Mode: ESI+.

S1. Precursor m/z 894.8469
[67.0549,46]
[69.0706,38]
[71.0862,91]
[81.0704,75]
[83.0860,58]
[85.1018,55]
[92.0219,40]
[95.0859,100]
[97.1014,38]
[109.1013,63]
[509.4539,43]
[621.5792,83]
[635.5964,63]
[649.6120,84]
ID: Level 3: TG 53:0 | C56H108O6 | [M+NH4]+. Sum composition; the individual chains are not resolved. Eluted at 19.6 min.
Annotated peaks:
67.0549: C5H7+
69.0706: C5H9+
71.0862: C5H11+
81.0704: C6H9+
83.0860: C6H11+
85.1018: C6H13+
95.0859: C7H11+
97.1014: C7H13+
109.1013: C8H13+

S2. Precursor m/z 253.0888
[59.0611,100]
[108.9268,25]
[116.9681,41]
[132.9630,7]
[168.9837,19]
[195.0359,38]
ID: No confident match or formula. Eluted at 21.9 min.

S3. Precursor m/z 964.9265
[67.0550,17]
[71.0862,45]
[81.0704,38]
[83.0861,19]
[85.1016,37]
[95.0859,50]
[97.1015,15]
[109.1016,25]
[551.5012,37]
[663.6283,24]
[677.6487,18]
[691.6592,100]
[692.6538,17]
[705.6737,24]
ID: Lipid: TG 58:0 (C61H118O6, [M+NH4]+). Only the total of carbons and double bonds is known. Eluted at 20.2 min.
Annotated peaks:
67.0550: C5H7+
71.0862: C5H11+
81.0704: C6H9+
83.0861: C6H11+
85.1016: C6H13+
95.0859: C7H11+
97.1015: C7H13+
109.1016: C8H13+
663.6283: C43H83O4+
691.6592: C45H87O4+

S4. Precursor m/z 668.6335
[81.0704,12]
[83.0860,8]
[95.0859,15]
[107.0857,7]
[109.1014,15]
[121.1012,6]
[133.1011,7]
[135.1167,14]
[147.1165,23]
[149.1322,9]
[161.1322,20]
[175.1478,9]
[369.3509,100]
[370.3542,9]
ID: Lipid: CE 18:1 (C45H78O2, [M+NH4]+). The chain is known only by its carbons and double bonds. Eluted at 19.5 min.
Annotated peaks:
81.0704: C6H9+
83.0860: C6H11+
95.0859: C7H11+
107.0857: C8H11+
109.1014: C8H13+
121.1012: C9H13+
133.1011: C10H13+
135.1167: C10H15+
147.1165: C11H15+
149.1322: C11H17+
161.1322: C12H17+
175.1478: C13H19+

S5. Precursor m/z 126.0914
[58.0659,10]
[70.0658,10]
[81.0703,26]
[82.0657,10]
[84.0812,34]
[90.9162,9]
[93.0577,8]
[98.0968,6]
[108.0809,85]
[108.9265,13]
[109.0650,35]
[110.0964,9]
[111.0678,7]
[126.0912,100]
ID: Composition C7H12NO+; not identified further. Confidence 0.99. Eluted at 20.7 min.
Annotated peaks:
58.0659: C3H8N+ (loss of C4H4O)
70.0658: C4H8N+ (loss of C3H4O)
81.0703: C6H9+ (loss of CH3NO)
82.0657: C5H8N+ (loss of C2H4O)
84.0812: C5H10N+ (loss of C2H2O)
98.0968: C6H12N+ (loss of CO)
108.0809: C7H10N+ (loss of H2O)
109.0650: C7H9O+ (loss of NH3)
126.0912: C7H12NO+ precursor

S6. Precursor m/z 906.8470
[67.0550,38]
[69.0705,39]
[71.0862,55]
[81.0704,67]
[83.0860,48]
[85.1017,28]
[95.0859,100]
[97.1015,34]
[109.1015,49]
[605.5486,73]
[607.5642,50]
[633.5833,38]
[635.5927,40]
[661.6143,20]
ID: Level 3: TG 54:1 | C57H108O6 | [M+NH4]+. Only the total of carbons and double bonds is known. Eluted at 19.4 min.
Annotated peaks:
67.0550: C5H7+
69.0705: C5H9+
71.0862: C5H11+
81.0704: C6H9+
83.0860: C6H11+
85.1017: C6H13+
95.0859: C7H11+
97.1015: C7H13+
109.1015: C8H13+
633.5833: C41H77O4+
661.6143: C43H81O4+

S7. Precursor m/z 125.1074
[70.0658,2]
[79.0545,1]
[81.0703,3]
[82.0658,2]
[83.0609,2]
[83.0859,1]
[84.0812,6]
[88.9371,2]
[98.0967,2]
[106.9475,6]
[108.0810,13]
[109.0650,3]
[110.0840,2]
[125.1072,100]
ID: Composition C7H13N2+; not identified further. Confidence 0.97. Eluted at 20.5 min.
Annotated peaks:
70.0658: C4H8N+ (loss of C3H5N)
79.0545: C6H7+ (loss of CH6N2)
81.0703: C6H9+ (loss of CH4N2)
82.0658: C5H8N+ (loss of C2H5N)
83.0609: C4H7N2+ (loss of C3H6)
83.0859: C6H11+ (loss of CH2N2)
84.0812: C5H10N+ (loss of C2H3N)
98.0967: C6H12N+ (loss of HCN)
108.0810: C7H10N+ (loss of NH3)
125.1072: C7H13N2+ precursor

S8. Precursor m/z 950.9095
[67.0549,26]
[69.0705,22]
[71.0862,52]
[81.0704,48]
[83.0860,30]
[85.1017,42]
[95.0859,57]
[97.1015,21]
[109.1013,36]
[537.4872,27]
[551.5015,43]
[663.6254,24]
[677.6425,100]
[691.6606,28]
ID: triacylglycerol; TG 57:0; C60H116O6; [M+NH4]+. Eluted at 20.1 min.
Annotated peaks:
67.0549: C5H7+
69.0705: C5H9+
71.0862: C5H11+
81.0704: C6H9+
83.0860: C6H11+
85.1017: C6H13+
95.0859: C7H11+
97.1015: C7H13+
109.1013: C8H13+
537.4872: C34H65O4+
691.6606: C45H87O4+

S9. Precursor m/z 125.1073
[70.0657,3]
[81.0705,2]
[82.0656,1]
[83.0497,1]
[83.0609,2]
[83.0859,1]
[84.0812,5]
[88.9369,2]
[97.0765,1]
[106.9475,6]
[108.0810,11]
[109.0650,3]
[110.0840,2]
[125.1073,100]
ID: Composition C7H13N2+; not identified further. Confidence 0.97. Eluted at 21.1 min.
Annotated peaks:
70.0657: C4H8N+ (loss of C3H5N)
81.0705: C6H9+ (loss of CH4N2)
82.0656: C5H8N+ (loss of C2H5N)
83.0609: C4H7N2+ (loss of C3H6)
83.0859: C6H11+ (loss of CH2N2)
84.0812: C5H10N+ (loss of C2H3N)
97.0765: C5H9N2+ (loss of C2H4)
108.0810: C7H10N+ (loss of NH3)
125.1073: C7H13N2+ precursor

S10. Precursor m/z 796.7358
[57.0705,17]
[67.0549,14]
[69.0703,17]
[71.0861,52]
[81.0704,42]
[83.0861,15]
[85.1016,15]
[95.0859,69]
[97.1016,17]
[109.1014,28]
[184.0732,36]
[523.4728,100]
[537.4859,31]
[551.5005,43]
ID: [M+NH4]+ of TG 46:0, C49H94O6 (rule-based lipid annotation). Eluted at 19.8 min.
Annotated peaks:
57.0705: C4H9+
67.0549: C5H7+
69.0703: C5H9+
71.0861: C5H11+
81.0704: C6H9+
83.0861: C6H11+
85.1016: C6H13+
95.0859: C7H11+
97.1016: C7H13+
109.1014: C8H13+
523.4728: C33H63O4+

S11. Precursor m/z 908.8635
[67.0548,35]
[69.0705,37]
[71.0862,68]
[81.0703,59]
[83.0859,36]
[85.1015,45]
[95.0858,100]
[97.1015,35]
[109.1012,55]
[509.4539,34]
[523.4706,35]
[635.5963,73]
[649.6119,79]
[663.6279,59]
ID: [M+NH4]+ of TG 54:0, C57H110O6 (rule-based lipid annotation). Eluted at 19.7 min.
Annotated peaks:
67.0548: C5H7+
69.0705: C5H9+
71.0862: C5H11+
81.0703: C6H9+
83.0859: C6H11+
85.1015: C6H13+
95.0858: C7H11+
97.1015: C7H13+
109.1012: C8H13+
663.6279: C43H83O4+

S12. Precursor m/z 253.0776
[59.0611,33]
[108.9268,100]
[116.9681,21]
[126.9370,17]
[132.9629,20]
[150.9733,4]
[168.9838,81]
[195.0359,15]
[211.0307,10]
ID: Not annotated. Eluted at 21.0 min.

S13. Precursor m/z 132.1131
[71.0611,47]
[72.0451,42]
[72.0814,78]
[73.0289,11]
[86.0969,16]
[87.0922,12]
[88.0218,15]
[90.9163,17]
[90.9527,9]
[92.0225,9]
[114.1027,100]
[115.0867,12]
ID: Composition C5H14N3O+; not identified further. Confidence 1.00. Eluted at 21.8 min.
Annotated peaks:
71.0611: C3H7N2+ (loss of C2H7NO)
72.0451: C3H6NO+ (loss of C2H8N2)
72.0814: C4H10N+ (loss of CH4N2O)
87.0922: C4H11N2+ (loss of CH3NO)
114.1027: C5H12N3+ (loss of H2O)
115.0867: C5H11N2O+ (loss of NH3)

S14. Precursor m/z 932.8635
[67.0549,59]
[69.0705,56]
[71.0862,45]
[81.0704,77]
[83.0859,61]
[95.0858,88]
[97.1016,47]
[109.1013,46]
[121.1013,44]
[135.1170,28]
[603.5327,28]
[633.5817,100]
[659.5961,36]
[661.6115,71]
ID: triacylglycerol; TG 56:2; C59H110O6; [M+NH4]+. Eluted at 19.5 min.
Annotated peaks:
67.0549: C5H7+
69.0705: C5H9+
71.0862: C5H11+
81.0704: C6H9+
83.0859: C6H11+
95.0858: C7H11+
97.1016: C7H13+
109.1013: C8H13+
121.1013: C9H13+
135.1170: C10H15+
633.5817: C41H77O4+

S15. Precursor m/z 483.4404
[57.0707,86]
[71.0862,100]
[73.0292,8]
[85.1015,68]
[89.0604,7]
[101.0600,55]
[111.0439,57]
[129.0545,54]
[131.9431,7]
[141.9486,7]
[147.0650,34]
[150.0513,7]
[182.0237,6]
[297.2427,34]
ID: Likely formula C30H58O4 ([M+H]+, ion C30H59O4+). Likely class: Fatty Acyls. Confidence 0.97. Eluted at 19.6 min.
Annotated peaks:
57.0707: C4H9+
71.0862: C5H11+
73.0292: C3H5O2+
85.1015: C6H13+
101.0600: C5H9O2+
111.0439: C6H7O2+
129.0545: C6H9O3+
147.0650: C6H11O4+
297.2427: C18H33O3+ (loss of C12H26O)
Possible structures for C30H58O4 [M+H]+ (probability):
bis(10-methylundecyl) hexanedioate, CC(C)CCCCCCCCCOC(=O)CCCCC(=O)OCCCCCCCCCC(C)C 24%
didodecyl hexanedioate, CCCCCCCCCCCCOC(=O)CCCCC(=O)OCCCCCCCCCCCC 9%
bis(2-ethyldecyl) hexanedioate, CCCCCCCCC(CC)COC(=O)CCCCC(=O)OCC(CC)CCCCCCCC 5%
bis(2-butyloctyl) hexanedioate, CCCCCCC(CCCC)COC(=O)CCCCC(=O)OCC(CCCC)CCCCCC 4%
something else 58%

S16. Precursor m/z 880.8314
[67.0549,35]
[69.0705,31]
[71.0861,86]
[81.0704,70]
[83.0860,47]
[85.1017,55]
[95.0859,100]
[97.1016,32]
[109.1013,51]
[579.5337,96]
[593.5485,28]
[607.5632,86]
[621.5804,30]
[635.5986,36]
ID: Level 3: TG 52:0 | C55H106O6 | [M+NH4]+. Sum composition; the individual chains are not resolved. Eluted at 19.4 min.
Annotated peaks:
67.0549: C5H7+
69.0705: C5H9+
71.0861: C5H11+
81.0704: C6H9+
83.0860: C6H11+
85.1017: C6H13+
95.0859: C7H11+
97.1016: C7H13+
109.1013: C8H13+
635.5986: C41H79O4+

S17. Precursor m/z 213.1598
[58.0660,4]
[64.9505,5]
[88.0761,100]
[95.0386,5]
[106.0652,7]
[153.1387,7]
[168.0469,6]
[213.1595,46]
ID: Likely formula C11H20N2O2 ([M+H]+, ion C11H21N2O2+). Likely class: Oxazinanes. Confidence 0.97. Eluted at 22.6 min.
Annotated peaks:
58.0660: C3H8N+ (loss of C8H13NO2)
88.0761: C4H10NO+ (loss of C7H11NO)
106.0652: C7H8N+ (loss of C4H13NO2)
153.1387: C9H17N2+ (loss of C2H4O2)
213.1595: C11H21N2O2+ precursor
Possible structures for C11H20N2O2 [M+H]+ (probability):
N-cyclohexylmorpholine-4-carboxamide, O=C(NC1CCCCC1)N1CCOCC1 28%
something else 72%

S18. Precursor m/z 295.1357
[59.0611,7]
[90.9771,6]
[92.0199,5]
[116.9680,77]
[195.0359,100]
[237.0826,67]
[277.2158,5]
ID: Not annotated. Eluted at 20.9 min.

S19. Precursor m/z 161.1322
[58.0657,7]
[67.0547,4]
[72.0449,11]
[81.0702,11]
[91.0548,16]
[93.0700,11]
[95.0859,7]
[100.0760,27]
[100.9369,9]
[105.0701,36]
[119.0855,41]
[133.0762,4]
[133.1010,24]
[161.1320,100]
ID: Composition C12H17+; not identified further. Confidence 0.99. Eluted at 19.5 min.
Annotated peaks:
67.0547: C5H7+ (loss of C7H10)
81.0702: C6H9+ (loss of C6H8)
91.0548: C7H7+ (loss of C5H10)
93.0700: C7H9+ (loss of C5H8)
95.0859: C7H11+ (loss of C5H6)
105.0701: C8H9+ (loss of C4H8)
119.0855: C9H11+ (loss of C3H6)
133.1010: C10H13+ (loss of C2H4)
161.1320: C12H17+ precursor

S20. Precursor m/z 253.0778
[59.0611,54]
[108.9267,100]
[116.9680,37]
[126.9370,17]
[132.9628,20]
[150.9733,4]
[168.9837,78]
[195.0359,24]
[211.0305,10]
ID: No annotation. Eluted at 19.5 min.

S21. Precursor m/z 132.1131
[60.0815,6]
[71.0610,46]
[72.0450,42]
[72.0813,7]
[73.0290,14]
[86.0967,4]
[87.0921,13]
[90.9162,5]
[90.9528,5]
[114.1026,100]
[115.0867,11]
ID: Composition C5H14N3O+; not identified further. Confidence 1.00. Eluted at 21.4 min.
Annotated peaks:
60.0815: C3H10N+ (loss of C2H4N2O)
71.0610: C3H7N2+ (loss of C2H7NO)
72.0450: C3H6NO+ (loss of C2H8N2)
72.0813: C4H10N+ (loss of CH4N2O)
87.0921: C4H11N2+ (loss of CH3NO)
114.1026: C5H12N3+ (loss of H2O)
115.0867: C5H11N2O+ (loss of NH3)

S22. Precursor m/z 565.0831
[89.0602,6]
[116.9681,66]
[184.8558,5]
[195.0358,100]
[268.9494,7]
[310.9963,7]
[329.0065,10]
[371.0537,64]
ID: Unknown. Eluted at 21.6 min.

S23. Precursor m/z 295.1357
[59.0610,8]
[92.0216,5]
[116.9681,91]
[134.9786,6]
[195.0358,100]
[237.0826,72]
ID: No confident match or formula. Eluted at 21.2 min.

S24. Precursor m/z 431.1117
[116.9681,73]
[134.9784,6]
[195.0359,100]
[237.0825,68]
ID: No confident match or formula. Eluted at 20.4 min.

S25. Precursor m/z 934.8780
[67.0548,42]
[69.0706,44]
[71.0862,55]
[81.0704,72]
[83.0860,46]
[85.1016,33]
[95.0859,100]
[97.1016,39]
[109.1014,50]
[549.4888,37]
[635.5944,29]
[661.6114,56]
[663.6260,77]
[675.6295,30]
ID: triacylglycerol; TG 56:1; C59H112O6; [M+NH4]+. Eluted at 19.7 min.
Annotated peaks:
67.0548: C5H7+
69.0706: C5H9+
71.0862: C5H11+
81.0704: C6H9+
83.0860: C6H11+
85.1016: C6H13+
95.0859: C7H11+
97.1016: C7H13+
109.1014: C8H13+
549.4888: C35H65O4+
675.6295: C44H83O4+

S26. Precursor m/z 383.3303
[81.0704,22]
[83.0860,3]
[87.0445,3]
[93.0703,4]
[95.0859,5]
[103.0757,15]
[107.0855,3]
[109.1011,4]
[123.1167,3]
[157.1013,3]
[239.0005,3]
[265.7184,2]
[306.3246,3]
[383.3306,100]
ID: Composition C27H43O+; not identified further. Likely class: Steroids and steroid derivatives. Confidence 0.93. Eluted at 20.1 min.
Annotated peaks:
81.0704: C6H9+
83.0860: C6H11+
93.0703: C7H9+
95.0859: C7H11+
107.0855: C8H11+
109.1011: C8H13+
123.1167: C9H15+
157.1013: C12H13+
383.3306: C27H43O+ precursor
Possible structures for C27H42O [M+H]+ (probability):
3,5-cholestadien-7-one, CC(C)CCCC(C)C1CCC2C3C(=O)C=C4C=CCCC4(C)C3CCC12C 36%
CC(C)CCCC(C)C1CCC2C3=CC=C4CC(=O)CCC4(C)C3CCC21C 9%
CC(C)CCCC(C)C1CCC2C3=CC(=O)C45CC4CCC5(C)C3CCC21C 8%
CC(C)CCCC(C)C1CCC2C3=CC(=O)C4CC=CCC4(C)C3CCC21C 3%
CC(C)CCCC(C)C1CCC2C3C(C=O)=C4C=CCCC4(C)C3CCC12C 3%
something else 41%

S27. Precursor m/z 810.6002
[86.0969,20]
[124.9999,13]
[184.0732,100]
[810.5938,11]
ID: Fragments are those of a phosphatidylcholine. Mass fits PC 38:4, C46H84NO8P, as [M+H]+. Eluted at 22.0 min.
Annotated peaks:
86.0969: C5H12N+
124.9999: C2H6O4P+
184.0732: C5H15NO4P+
810.5938: C46H85NO8P+ precursor

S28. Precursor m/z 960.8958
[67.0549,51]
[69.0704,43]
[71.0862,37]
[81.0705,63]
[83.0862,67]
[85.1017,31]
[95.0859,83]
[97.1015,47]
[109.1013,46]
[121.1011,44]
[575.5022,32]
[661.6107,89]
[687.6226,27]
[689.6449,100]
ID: Level 3: TG 58:2 | C61H114O6 | [M+NH4]+. Sum composition; the individual chains are not resolved. Eluted at 19.7 min.
Annotated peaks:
67.0549: C5H7+
69.0704: C5H9+
71.0862: C5H11+
81.0705: C6H9+
83.0862: C6H11+
85.1017: C6H13+
95.0859: C7H11+
97.1015: C7H13+
109.1013: C8H13+
121.1011: C9H13+
689.6449: C45H85O4+

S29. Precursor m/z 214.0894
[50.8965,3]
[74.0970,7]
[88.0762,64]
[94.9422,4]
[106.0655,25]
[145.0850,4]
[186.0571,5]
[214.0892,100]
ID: Composition C10H16NO2S+; not identified further. Confidence 0.99. Eluted at 22.3 min.
Annotated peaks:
74.0970: C4H12N+ (loss of C6H4O2S)
88.0762: C4H10NO+ (loss of C6H6OS)
106.0655: C7H8N+ (loss of C3H8O2S)
214.0892: C10H16NO2S+ precursor

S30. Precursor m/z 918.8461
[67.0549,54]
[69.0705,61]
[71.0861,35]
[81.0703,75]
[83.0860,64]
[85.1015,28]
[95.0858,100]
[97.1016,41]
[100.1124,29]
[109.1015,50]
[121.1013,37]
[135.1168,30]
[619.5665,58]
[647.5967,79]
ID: Composition C58H112NO6+; not identified further. Likely class: Glycerolipids. Confidence 1.00. Eluted at 19.4 min.
Annotated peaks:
67.0549: C5H7+
69.0705: C5H9+
71.0861: C5H11+
81.0703: C6H9+
83.0860: C6H11+
85.1015: C6H13+
95.0858: C7H11+
97.1016: C7H13+
109.1015: C8H13+
121.1013: C9H13+
135.1168: C10H15+
619.5665: C40H75O4+
647.5967: C42H79O4+

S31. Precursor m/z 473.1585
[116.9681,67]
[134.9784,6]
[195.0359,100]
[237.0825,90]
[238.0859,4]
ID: No confident match or formula. Eluted at 20.8 min.

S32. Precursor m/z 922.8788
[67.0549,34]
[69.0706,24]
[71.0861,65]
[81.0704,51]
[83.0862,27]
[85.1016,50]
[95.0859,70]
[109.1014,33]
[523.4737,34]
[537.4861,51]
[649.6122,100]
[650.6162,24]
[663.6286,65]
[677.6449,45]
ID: Level 3: TG 55:0 | C58H112O6 | [M+NH4]+. Sum composition; the individual chains are not resolved. Eluted at 19.9 min.
Annotated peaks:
67.0549: C5H7+
69.0706: C5H9+
71.0861: C5H11+
81.0704: C6H9+
83.0862: C6H11+
85.1016: C6H13+
95.0859: C7H11+
109.1014: C8H13+
523.4737: C33H63O4+
649.6122: C42H81O4+
663.6286: C43H83O4+
677.6449: C44H85O4+

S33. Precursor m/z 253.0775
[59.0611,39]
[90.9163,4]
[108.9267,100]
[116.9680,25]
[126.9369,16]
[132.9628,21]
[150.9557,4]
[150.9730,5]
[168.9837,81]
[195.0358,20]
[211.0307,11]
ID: Not annotated. Eluted at 20.1 min.

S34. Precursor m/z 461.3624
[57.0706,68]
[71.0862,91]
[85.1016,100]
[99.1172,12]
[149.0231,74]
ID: Composition C29H49O4+; not identified further. Likely class: Benzene and substituted derivatives. Confidence 1.00. Eluted at 21.1 min.
Annotated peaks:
57.0706: C4H9+
71.0862: C5H11+
85.1016: C6H13+
99.1172: C7H15+
149.0231: C8H5O3+

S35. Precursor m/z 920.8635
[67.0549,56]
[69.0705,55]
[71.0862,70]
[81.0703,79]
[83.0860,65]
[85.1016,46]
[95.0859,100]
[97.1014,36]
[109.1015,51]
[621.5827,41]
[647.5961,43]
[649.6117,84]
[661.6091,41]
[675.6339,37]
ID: triacylglycerol; TG 55:1; C58H110O6; [M+NH4]+. Only the total of carbons and double bonds is known. Eluted at 19.6 min.
Annotated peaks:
67.0549: C5H7+
69.0705: C5H9+
71.0862: C5H11+
81.0703: C6H9+
83.0860: C6H11+
85.1016: C6H13+
95.0859: C7H11+
97.1014: C7H13+
109.1015: C8H13+
621.5827: C40H77O4+

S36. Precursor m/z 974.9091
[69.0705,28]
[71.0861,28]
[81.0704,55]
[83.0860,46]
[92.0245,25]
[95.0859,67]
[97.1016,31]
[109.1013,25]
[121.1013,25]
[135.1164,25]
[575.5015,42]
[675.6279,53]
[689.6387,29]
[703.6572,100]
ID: Lipid: TG 59:2 (C62H116O6, [M+NH4]+). Eluted at 19.9 min.
Annotated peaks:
69.0705: C5H9+
71.0861: C5H11+
81.0704: C6H9+
83.0860: C6H11+
95.0859: C7H11+
97.1016: C7H13+
109.1013: C8H13+
121.1013: C9H13+
135.1164: C10H15+
675.6279: C44H83O4+

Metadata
Acquired on: Q-Exactive MS
Study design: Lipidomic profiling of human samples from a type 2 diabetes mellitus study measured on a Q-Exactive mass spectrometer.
Run type: pooled QC
Data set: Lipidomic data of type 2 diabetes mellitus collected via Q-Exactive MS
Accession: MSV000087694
